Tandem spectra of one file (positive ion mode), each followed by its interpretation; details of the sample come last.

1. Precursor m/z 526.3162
{"ions": {"81.071": [172, "C6H9+"], "95.086": [168, "C7H11+"], "105.070": [116, "C8H9+"], "107.086": [193, "C8H11+"], "119.086": [136, "C9H11+"], "133.101": [153, "C10H13+"], "135.117": [130, "C10H15+"], "136.040": [264, "C7H6NO2+"], "145.101": [197, "C11H13+"], "147.117": [155, "C11H15+"], "154.050": [185, "C7H8NO3+"], "157.101": [160, "C12H13+"], "159.117": [335, "C12H15+"], "161.133": [118, "C12H17+"], "171.117": [118, "C13H15+"], "185.133": [173, "C14H17+"], "192.066": [120, "C10H10NO3+"], "199.148": [292, "C15H19+"], "209.133": [366, "C16H17+"], "211.149": [127, "C16H19+"], "213.164": [261, "C16H21+"], "218.081": [206, "C12H12NO3+"], "227.143": [279, "C16H19O+"], "227.179": [188, "C17H23+"], "236.092": [385, "C12H14NO4+"], "319.242": [549, "C24H31+"], "337.253": [1000, "C24H33O+"], "490.295": [816, "C31H40NO4+ loss of 2 H2O"]}}
Call: Tentative composition C31H44NO6+. RT 242 s.

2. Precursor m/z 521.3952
{"ions": {"69.071": [104, "C5H9+"], "70.066": [93, "C4H8N+"], "81.071": [158, "C6H9+"], "84.081": [826, "C5H10N+"], "95.086": [149, "C7H11+"], "107.086": [150, "C8H11+"], "109.102": [135, "C8H13+"], "119.086": [117, "C9H11+"], "121.102": [94, "C9H13+"], "124.076": [129, "C7H10NO+"], "126.022": 117, "129.102": [499, "C6H13N2O+"], "130.086": [382, "C6H12NO2+"], "133.101": [109, "C10H13+"], "135.117": [93, "C10H15+"], "138.091": [107, "C8H12NO+"], "147.113": [357, "C6H15N2O2+"], "159.117": [126, "C12H15+"], "165.090": 103, "166.086": [101, "C9H12NO2+"], "173.133": [100, "C13H17+"], "199.149": [132, "C15H19+"], "229.158": [97, "C16H21O+"], "321.258": 107, "339.269": 155, "485.377": [497, "C30H49N2O3+ loss of 2 H2O"], "503.385": [518, "C30H51N2O4+ loss of H2O"], "521.393": [1000, "C30H53N2O5+ precursor"]}}
Call: Ion C30H53N2O5+, likely [M+H]+ of C30H52N2O5; structure open. RT 232 s.

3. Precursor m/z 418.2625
{"ions": {"55.055": [66, "C4H7+"], "67.055": [239, "C5H7+"], "69.071": [192, "C5H9+"], "81.071": [397, "C6H9+"], "83.086": [184, "C6H11+"], "91.055": [60, "C7H7+"], "93.070": [103, "C7H9+"], "95.086": [558, "C7H11+"], "97.102": [81, "C7H13+"], "105.070": [107, "C8H9+"], "107.086": [104, "C8H11+"], "109.102": [384, "C8H13+"], "119.086": [225, "C9H11+"], "121.101": [103, "C9H13+"], "122.027": [1000, "C3H8NO2S+"], "123.081": [62, "C8H11O+"], "123.117": [76, "C9H15+"], "133.101": [149, "C10H13+"], "135.117": [125, "C10H15+"], "137.096": [61, "C9H13O+"], "137.133": [221, "C10H17+"], "155.107": [245, "C9H15O2+"], "161.133": [717, "C12H17+"], "173.118": [678, "C9H17O3+"], "179.143": [506, "C12H19O+"], "197.154": [74, "C12H21O2+"], "279.232": [380, "C18H31O2+"], "294.136": 684}}
Call: Ion C21H40NO5S+, likely [M+H]+ of C21H39NO5S; structure open. RT 234 s.

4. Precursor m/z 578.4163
{"ions": {"68.063": 33, "84.081": [1000, "C5H10N+"], "86.097": [41, "C5H12N+"], "124.076": [50, "C7H10NO+"], "125.096": 38, "130.086": [546, "C6H12NO2+"], "133.102": [42, "C10H13+"], "141.102": [724, "C7H13N2O+"], "147.113": [738, "C6H15N2O2+"], "158.129": [42, "C7H16N3O+"], "166.086": [73, "C9H12NO2+"], "177.127": [42, "C12H17O+"], "180.102": [51, "C10H14NO2+"], "188.978": 40, "203.117": 38, "204.135": [666, "C8H18N3O3+"], "211.147": 49, "289.747": 42, "321.257": 74, "339.269": [76, "C24H35O+"], "417.017": 41, "508.238": 44, "535.289": 40, "542.395": [129, "C32H52N3O4+ loss of 2 H2O"], "560.405": [521, "C32H54N3O5+ loss of H2O"], "578.419": [419, "C32H56N3O6+ precursor"]}}
Call: Ion C32H56N3O6+, likely [M+H]+ of C32H55N3O6; structure open. RT 230 s.
Structure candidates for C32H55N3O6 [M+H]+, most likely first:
CC(CCC(=O)NCC(=O)O)C1CCC2C3C(O)CC4CC(NC(CCCCN)C(=O)O)CCC4(C)C3CCC12C: 0.10
CC(CCC(=O)NCC(=O)O)C1CCC2C3C(O)CC4CC(NCCCCC(N)C(=O)O)CCC4(C)C3CCC12C: 0.06
CC(CCC(=O)NCC(=O)NC(CCCCN)C(=O)O)C1CCC2C3CC(O)C4CC(O)CCC4(C)C3CCC12C (in silico): 0.03
none of these: 0.81

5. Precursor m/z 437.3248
{"ions": {"81.071": [414, "C6H9+"], "93.070": [318, "C7H9+"], "95.086": [852, "C7H11+"], "105.070": [237, "C8H9+"], "107.086": [403, "C8H11+"], "109.101": [313, "C8H13+"], "113.096": [354, "C7H13O+"], "119.086": [327, "C9H11+"], "121.101": [281, "C9H13+"], "133.102": [331, "C10H13+"], "135.117": [265, "C10H15+"], "145.101": [325, "C11H13+"], "147.117": [328, "C11H15+"], "149.096": [221, "C10H13O+"], "157.102": [310, "C12H13+"], "159.117": [275, "C12H15+"], "161.133": [248, "C12H17+"], "183.117": [201, "C14H15+"], "197.133": [213, "C15H17+"], "203.143": [212, "C14H19O+"], "213.164": [425, "C16H21+"], "231.175": [252, "C16H23O+"], "239.179": [301, "C18H23+"], "347.274": [304, "C26H35+ loss of H10O5"], "365.285": [1000, "C26H37O+ loss of H8O4"], "383.295": [873, "C26H39O2+ loss of 3 H2O"], "401.307": [611, "C26H41O3+ loss of 2 H2O"], "419.240": 247}}
Call: Ion C26H45O5+, likely [M+H]+ of C26H44O5; structure open. RT 235 s.

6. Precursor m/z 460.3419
{"ions": {"56.899": 27, "69.070": [44, "C5H9+"], "70.066": [258, "C4H8N+"], "81.071": [114, "C6H9+"], "85.029": [85, "C4H5O2+"], "91.055": [59, "C7H7+"], "91.919": 38, "93.070": [128, "C7H9+"], "95.086": [93, "C7H11+"], "96.081": [65, "C6H10N+"], "105.070": [51, "C8H9+"], "107.086": [56, "C8H11+"], "109.065": 39, "109.101": [41, "C8H13+"], "121.102": [69, "C9H13+"], "124.076": [62, "C7H10NO+"], "124.112": [1000, "C8H14N+"], "131.086": [46, "C10H11+"], "142.123": [155, "C8H16NO+"], "149.060": [41, "C9H9O2+"], "166.088": 32, "238.143": 45, "256.038": 40, "336.109": 53, "442.332": [79, "C28H44NO3+ loss of H2O"]}}
Call: Tentative composition C28H46NO4+. Another ion of the same compound would help confirm this. RT 240 s.

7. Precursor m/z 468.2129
{"ions": {"81.070": [27, "C6H9+"], "124.075": [21, "C7H10NO+"], "145.101": [19, "C11H13+"], "174.092": [20, "C11H12NO+"], "199.087": [19, "C12H11N2O+"], "212.094": 18, "227.119": [45, "C14H15N2O+"], "229.134": [18, "C14H17N2O+"], "253.097": [25, "C15H13N2O2+"], "271.108": [130, "C15H15N2O3+"], "272.116": [60, "C15H16N2O3+•"], "273.123": 29, "285.159": 21, "287.139": [195, "C16H19N2O3+"], "288.147": 37, "299.139": [178, "C17H19N2O3+"], "315.134": [20, "C17H19N2O4+"], "331.128": [78, "C17H19N2O5+"], "343.130": [151, "C18H19N2O5+"], "390.182": [97, "C23H24N3O3+ loss of C2H6O3"], "391.166": [45, "C23H23N2O4+ loss of C2H7NO2"], "395.183": 38, "408.192": [426, "C23H26N3O4+ loss of C2H4O2"], "414.108": 42, "432.119": 76, "450.128": 141, "450.200": 59, "468.212": [1000, "C25H30N3O6+ precursor"]}}
Call: Ion C25H30N3O6+, likely [M+H]+ of C25H29N3O6; structure open. Class: Tetrapyrroles and derivatives. RT 231 s.
Structure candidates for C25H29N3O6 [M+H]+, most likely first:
CCC1=C(C)C(=Cc2[nH]c(C=C3NC(=O)C(C)=C3CCC(=O)O)c(CCC(=O)O)c2C)NC1=O (in silico): 0.10
CCC1=C(C)C(=O)NC1=Cc1[nH]c(C=C2NC(=O)C(C)=C2CCC(=O)O)c(CCC(=O)O)c1C (in silico): 0.03
none of these: 0.87

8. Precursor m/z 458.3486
{"ions": {"67.055": [303, "C5H7+"], "69.071": [302, "C5H9+"], "81.070": [696, "C6H9+"], "84.081": [409, "C5H10N+"], "85.029": [1000, "C4H5O2+"], "91.055": [331, "C7H7+"], "93.070": [553, "C7H9+"], "95.086": [766, "C7H11+"], "107.086": [384, "C8H11+"], "109.101": [597, "C8H13+"], "119.011": 282, "119.085": [260, "C9H11+"], "121.101": [450, "C9H13+"], "124.076": [339, "C7H10NO+"], "131.086": [358, "C10H11+"], "133.101": [446, "C10H13+"], "135.117": [296, "C10H15+"], "141.090": [246, "C8H13O2+"], "147.117": [324, "C11H15+"], "149.096": [339, "C10H13O+"], "159.117": [476, "C12H15+"], "180.102": [360, "C10H14NO2+"], "181.103": [291, "C14H13+"], "220.071": 405, "251.179": [277, "C19H23+"], "308.890": 314, "360.986": 246, "458.346": [555, "C25H48NO6+ precursor"]}}
Call: Level 3: CAR 18:1;O2 | C25H47NO6 | [M+H]+. Only the carbons, unsaturation and extra oxygens of the chain are known. RT 236 s.

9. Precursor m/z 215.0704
{"ions": {"70.066": 47, "81.071": 92, "91.055": [81, "C7H7+"], "95.086": 109, "105.070": 141, "107.086": 69, "119.086": 153, "121.101": 67, "131.086": [102, "C10H11+ loss of C3O3"], "133.101": 156, "141.070": [726, "C11H9+ loss of C2H2O3"], "145.101": 147, "157.103": 84, "159.117": 253, "169.065": [922, "C12H9O+ loss of CH2O2"], "169.101": 75, "173.132": 109, "187.076": [379, "C12H11O2+ loss of CO"], "197.060": [486, "C13H9O2+ loss of H2O"], "197.132": 72, "215.070": [1000, "C13H11O3+ precursor"]}}
Call: Composition C13H11O3+; not identified further. RT 239 s.

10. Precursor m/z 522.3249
{"ions": {"81.071": [117, "C6H9+"], "95.086": [155, "C7H11+"], "97.102": 156, "105.070": [107, "C8H9+"], "107.086": [136, "C8H11+"], "109.102": [128, "C8H13+"], "119.086": [103, "C9H11+"], "121.102": 99, "126.022": [707, "C2H8NO3S+"], "131.086": [93, "C10H11+"], "133.101": [109, "C10H13+"], "145.101": [480, "C11H13+"], "147.117": [156, "C11H15+"], "157.101": [112, "C12H13+"], "159.117": [364, "C12H15+"], "171.117": [198, "C13H15+"], "173.132": [153, "C13H17+"], "185.133": [112, "C14H17+"], "199.148": [162, "C15H19+"], "213.164": [184, "C16H21+"], "227.180": [175, "C17H23+"], "241.195": [190, "C18H25+"], "250.111": [177, "C10H20NO4S+"], "253.195": [274, "C19H25+"], "255.211": [122, "C19H27+"], "281.226": 100, "379.299": [536, "C27H39O+"], "504.314": [1000, "C29H46NO4S+ loss of H2O"]}}
Call: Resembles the [M+H-2H2O]+ spectrum of Taurocholic acid (CC(CCC(O)=NCCS(=O)(=O)O)C1CCC2C3C(O)CC4CC(O)CCC4(C)C3CC(O)C12C, m/z 480.2778); the precursor differs by +C3H6. 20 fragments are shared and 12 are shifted. Ion formula C29H48NO5S+. Treat the relationship as a lead only. RT 244 s.

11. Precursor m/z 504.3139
{"ions": {"81.071": [161, "C6H9+"], "95.086": [184, "C7H11+"], "97.102": [213, "C7H13+"], "105.070": [126, "C8H9+"], "107.086": [208, "C8H11+"], "109.102": [165, "C8H13+"], "119.086": [151, "C9H11+"], "126.022": [762, "C2H8NO3S+"], "131.086": [135, "C10H11+"], "133.101": [146, "C10H13+"], "145.101": [437, "C11H13+"], "147.117": [113, "C11H15+"], "157.101": [137, "C12H13+"], "159.117": [424, "C12H15+"], "161.133": [115, "C12H17+"], "171.117": [196, "C13H15+"], "173.133": [188, "C13H17+"], "187.148": [126, "C14H19+"], "199.148": [172, "C15H19+"], "213.164": [260, "C16H21+"], "227.179": [209, "C17H23+"], "241.195": [209, "C18H25+"], "250.111": [175, "C10H20NO4S+"], "253.195": [262, "C19H25+"], "255.211": [152, "C19H27+"], "281.227": [151, "C21H29+"], "379.300": [625, "C27H39O+"], "504.316": [1000, "C29H46NO4S+ precursor"]}}
Call: Composition C29H46NO4S+; not identified further. Another ion of the same compound would help confirm this. RT 243 s.

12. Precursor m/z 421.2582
{"ions": {"67.055": [230, "C5H7+"], "69.071": [259, "C5H9+"], "81.071": [705, "C6H9+"], "83.086": [270, "C6H11+"], "93.070": [319, "C7H9+"], "95.086": [1000, "C7H11+"], "105.071": [363, "C8H9+"], "107.086": [408, "C8H11+"], "109.102": [562, "C8H13+"], "119.086": [302, "C9H11+"], "121.101": [268, "C9H13+"], "124.076": 386, "133.101": [442, "C10H13+"], "147.116": 251, "151.112": [253, "C10H15O+"], "156.011": 234, "159.116": 356, "169.102": [251, "C13H13+"], "173.118": [252, "C9H17O3+"], "199.112": [259, "C14H15O+"], "320.056": 283, "338.065": 981, "349.217": [249, "C24H29O2+ loss of H8O4"], "385.239": [529, "C24H33O4+ loss of 2 H2O"], "386.079": 313, "403.249": [460, "C24H35O5+ loss of H2O"], "404.090": 367, "421.261": [804, "C24H37O6+ precursor"]}}
Call: Composition C24H37O6+; not identified further. RT 233 s.
Structure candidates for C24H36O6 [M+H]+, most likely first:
CCCC(=O)OC1CC2C(C)(C)CCCC2(C)C2CCC3C(=O)OC4OC(O)C12C43: 0.16
none of these: 0.84

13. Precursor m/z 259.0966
{"ions": {"93.071": 22, "107.049": 26, "119.049": [44, "C8H7O+"], "121.065": [543, "C8H9O+"], "137.060": [120, "C8H9O2+"], "149.060": [1000, "C9H9O2+"], "165.055": [207, "C9H9O3+ loss of C6H6O"], "213.091": [63, "C14H13O2+ loss of CH2O2"], "241.085": 45, "259.097": [93, "C15H15O4+ precursor"]}}
Call: [M+H]+ of C15H14O4: O-Desmethylangolensin, CC(C(=O)c1ccc(O)cc1O)c1ccc(O)cc1. RT 233 s.
Structure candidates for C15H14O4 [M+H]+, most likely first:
O-Desmethylangolensin, CC(C(=O)c1ccc(O)cc1O)c1ccc(O)cc1: 0.97
none of these: 0.03

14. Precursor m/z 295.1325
{"ions": {"93.070": 39, "107.050": [282, "C7H7O+"], "121.065": [1000, "C8H9O+"], "147.081": [415, "C10H11O+"], "149.060": [540, "C9H9O2+"], "164.071": 30, "235.123": 29, "280.121": 32}}
Call: Composition C19H19O3+; not identified further. RT 246 s.

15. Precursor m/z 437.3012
{"ions": {"67.055": 19, "69.071": [44, "C5H9+"], "79.055": 14, "81.045": [43, "C4H5N2+"], "81.070": [57, "C6H9+"], "93.070": [32, "C7H9+"], "95.061": 21, "95.086": [41, "C7H11+"], "97.065": 19, "97.102": 22, "107.086": 21, "109.102": 18, "121.101": [61, "C9H13+"], "123.056": [631, "C6H7N2O+"], "139.112": [65, "C9H15O+"], "141.066": [448, "C6H9N2O2+"], "149.096": 13, "203.127": 14, "419.290": [104, "C24H39N2O4+ loss of H2O"], "437.301": [1000, "C24H41N2O5+ precursor"]}}
Call: Ion C24H41N2O5+, likely [M+H]+ of C24H40N2O5; structure open. RT 241 s.

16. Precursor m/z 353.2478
{"ions": {"81.071": [61, "C6H9+"], "95.086": [76, "C7H11+"], "107.086": [65, "C8H11+"], "143.086": [91, "C11H11+"], "145.101": [107, "C11H13+"], "147.117": [62, "C11H15+"], "157.101": [72, "C12H13+"], "159.117": [54, "C12H15+"], "171.117": [77, "C13H15+"], "183.117": [59, "C14H15+"], "197.133": [98, "C15H17+"], "199.148": [78, "C15H19+"], "209.133": [93, "C16H17+"], "211.148": [63, "C16H19+"], "213.164": [55, "C16H21+"], "225.164": [82, "C17H21+"], "227.143": [129, "C16H19O+"], "235.148": [167, "C18H19+"], "243.138": [231, "C16H19O2+"], "245.153": [57, "C16H21O2+"], "253.159": [157, "C18H21O+"], "271.169": [194, "C18H23O2+ loss of C6H10"], "285.186": [55, "C19H25O2+ loss of C5H8"], "297.185": [88, "C20H25O2+ loss of C4H8"], "307.242": [198, "C23H31+ loss of CH2O2"], "317.228": [125, "C24H29+ loss of 2 H2O"], "335.237": [295, "C24H31O+ loss of H2O"], "353.248": [1000, "C24H33O2+ precursor"]}}
Call: Composition C24H33O2+; not identified further. May be an in-source fragment. RT 241 s.

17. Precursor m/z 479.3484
{"ions": {"59.061": [72, "C2H7N2+"], "88.040": [240, "C3H6NO2+"], "95.086": [39, "C7H11+"], "105.066": [631, "C3H9N2O2+"], "107.086": [65, "C8H11+"], "109.102": [38, "C8H13+"], "121.101": [40, "C9H13+"], "135.117": [53, "C10H15+"], "142.050": 109, "147.117": [51, "C11H15+"], "159.117": [36, "C12H15+"], "161.132": [68, "C12H17+"], "187.108": [67, "C8H15N2O3+"], "201.163": 37, "211.148": [54, "C16H19+"], "213.164": [39, "C16H21+"], "215.180": [85, "C16H23+"], "227.179": [37, "C17H23+"], "229.159": [45, "C16H21O+"], "297.258": 39, "321.257": [175, "C24H33+"], "339.268": [162, "C24H35O+"], "397.323": 43, "425.316": 63, "426.300": [276, "C27H40NO3+ loss of 2 H2O + NH3"], "443.327": [1000, "C27H43N2O3+ loss of 2 H2O"], "461.338": [532, "C27H45N2O4+ loss of H2O"], "479.348": [247, "C27H47N2O5+ precursor"]}}
Call: Level 3: related to the [M+H]+ ion of Asn-UDCA, CC(CCC(=O)NC(CC(N)=O)C(=O)O)C1CCC2C3C(O)CC4CC(O)CCC4(C)C3CCC12C, with -CO (-27.9949 Da). 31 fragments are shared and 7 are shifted. Ion C27H47N2O5+, neutral C27H46N2O5. The link is tentative. RT 233 s.

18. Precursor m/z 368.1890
{"ions": {"67.055": [252, "C5H7+"], "76.022": [117, "C2H6NS+"], "79.055": [458, "C6H7+"], "81.071": [219, "C6H9+"], "91.055": [562, "C7H7+"], "93.070": [399, "C7H9+"], "95.086": [228, "C7H11+"], "105.070": [343, "C8H9+"], "107.086": [263, "C8H11+"], "109.102": [199, "C8H13+"], "117.070": [559, "C9H9+"], "119.086": [347, "C9H11+"], "121.101": [208, "C9H13+"], "122.027": [1000, "C3H8NO2S+"], "129.070": [268, "C10H9+"], "131.086": [604, "C10H11+"], "132.012": [183, "C4H6NO2S+"], "133.101": [242, "C10H13+"], "143.086": [109, "C11H11+"], "145.101": [430, "C11H13+"], "147.117": [123, "C11H15+"], "159.117": [216, "C12H15+"], "169.101": [112, "C13H13+"], "173.133": [122, "C13H17+"], "187.148": [625, "C14H19+"], "308.169": [146, "C17H26NO2S+ loss of C2H4O2"], "322.184": [121, "C18H28NO2S+ loss of CH2O2"], "368.188": [222, "C19H30NO4S+ precursor"]}}
Call: Ion C19H30NO4S+, likely [M+H]+ of C19H29NO4S; structure open. RT 238 s.

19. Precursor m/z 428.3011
{"ions": {"57.071": [35, "C4H9+"], "60.082": [144, "C3H10N+"], "67.055": [114, "C5H7+"], "69.071": [58, "C5H9+"], "81.071": [129, "C6H9+"], "83.086": [40, "C6H11+"], "85.029": [247, "C4H5O2+"], "85.065": [42, "C5H9O+"], "91.055": [56, "C7H7+"], "93.070": [68, "C7H9+"], "95.086": [115, "C7H11+"], "97.065": [44, "C6H9O+"], "105.070": [42, "C8H9+"], "107.086": [78, "C8H11+"], "109.102": [99, "C8H13+"], "119.086": [114, "C9H11+"], "121.101": [67, "C9H13+"], "123.117": [61, "C9H15+"], "133.101": [135, "C10H13+"], "135.117": [44, "C10H15+"], "144.102": [58, "C7H14NO2+"], "147.117": [53, "C11H15+"], "165.091": [53, "C10H13O2+"], "189.164": [196, "C14H21+"], "207.175": [50, "C14H23O+"], "218.082": [36, "C12H12NO3+"], "351.217": [47, "C20H31O5+ loss of C3H11NO"], "428.301": [1000, "C23H42NO6+ precursor"]}}
Call: [M+H]+ of CAR 16:2;O2, C23H41NO6 (rule-based lipid annotation). RT 234 s.

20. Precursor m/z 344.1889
{"ions": {"55.055": [114, "C4H7+"], "67.055": [270, "C5H7+"], "69.071": [209, "C5H9+"], "79.055": [278, "C6H7+"], "81.071": [487, "C6H9+"], "88.040": [502, "C3H6NO2+"], "93.071": [569, "C7H9+"], "95.086": [297, "C7H11+"], "105.070": [87, "C8H9+"], "107.086": [423, "C8H11+"], "109.102": [118, "C8H13+"], "119.086": [90, "C9H11+"], "121.065": [134, "C8H9O+"], "121.101": [443, "C9H13+"], "122.027": [121, "C3H8NO2S+"], "123.117": [196, "C9H15+"], "135.080": [187, "C9H11O+"], "135.117": [85, "C10H15+"], "139.076": [129, "C8H11O2+"], "145.101": [149, "C11H13+"], "153.091": [95, "C9H13O2+"], "161.133": [186, "C12H17+"], "163.148": [1000, "C12H19+"], "187.148": [191, "C14H19+"], "205.159": [205, "C14H21O+"], "223.170": [164, "C14H23O2+"], "327.161": 85, "344.191": [276, "C17H30NO4S+ precursor"]}}
Call: Ion C17H30NO4S+, likely [M+H]+ of C17H29NO4S; structure open. RT 240 s.

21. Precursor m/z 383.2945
{"ions": {"81.070": [174, "C6H9+"], "93.070": [191, "C7H9+"], "95.086": [460, "C7H11+"], "107.086": [151, "C8H11+"], "109.102": [122, "C8H13+"], "113.097": [126, "C7H13O+"], "119.086": [151, "C9H11+"], "121.101": [139, "C9H13+"], "133.102": [151, "C10H13+"], "135.117": [176, "C10H15+"], "143.086": [134, "C11H11+"], "145.101": [239, "C11H13+"], "147.117": [130, "C11H15+"], "159.116": [164, "C12H15+"], "161.132": [128, "C12H17+"], "169.101": [136, "C13H13+"], "183.118": [132, "C14H15+"], "187.148": [165, "C14H19+"], "197.133": [179, "C15H17+"], "213.164": [173, "C16H21+"], "225.164": [134, "C17H21+"], "239.179": [321, "C18H23+"], "251.180": [283, "C19H23+"], "265.196": [146, "C20H25+"], "347.223": 168, "347.273": [429, "C26H35+ loss of 2 H2O"], "365.284": [717, "C26H37O+ loss of H2O"], "383.295": [1000, "C26H39O2+ precursor"]}}
Call: Composition C26H39O2+; not identified further. RT 234 s.

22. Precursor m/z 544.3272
{"ions": {"81.071": [131, "C6H9+"], "95.086": [113, "C7H11+"], "105.070": [151, "C8H9+"], "107.086": [175, "C8H11+"], "119.086": [125, "C9H11+"], "133.101": [157, "C10H13+"], "135.117": [105, "C10H15+"], "136.039": [185, "C7H6NO2+"], "145.101": [168, "C11H13+"], "147.117": [178, "C11H15+"], "154.050": [200, "C7H8NO3+"], "157.101": [147, "C12H13+"], "159.117": [312, "C12H15+"], "161.133": [138, "C12H17+"], "185.132": [164, "C14H17+"], "199.148": [304, "C15H19+"], "209.133": [318, "C16H17+"], "211.148": [143, "C16H19+"], "213.164": [252, "C16H21+"], "218.082": [205, "C12H12NO3+"], "227.143": [301, "C16H19O+"], "227.179": [145, "C17H23+"], "236.092": [434, "C12H14NO4+"], "319.242": [526, "C24H31+"], "337.252": [857, "C24H33O+"], "355.262": 122, "490.296": [1000, "C31H40NO4+ loss of 3 H2O"], "508.308": [216, "C31H42NO5+ loss of 2 H2O"]}}
Call: Ion C31H46NO7+, likely [M+H]+ of C31H45NO7; structure open. RT 243 s.
Structure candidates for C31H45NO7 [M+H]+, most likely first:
CC(CCC(=O)Nc1ccc(O)c(C(=O)O)c1)C1CCC2C3C(O)CC4CC(O)CCC4(C)C3CC(O)C12C (in silico): 0.17
none of these: 0.83

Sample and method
Sample origin: Homo sapiens
Acquired on: Q Exactive
Method: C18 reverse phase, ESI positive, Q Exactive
Time: visit T3
Material: feces
Clinical group: rheumatoid arthritis
Treatment: anti-inflammatory diet
Extract: methanol-water (1:1)
Dataset: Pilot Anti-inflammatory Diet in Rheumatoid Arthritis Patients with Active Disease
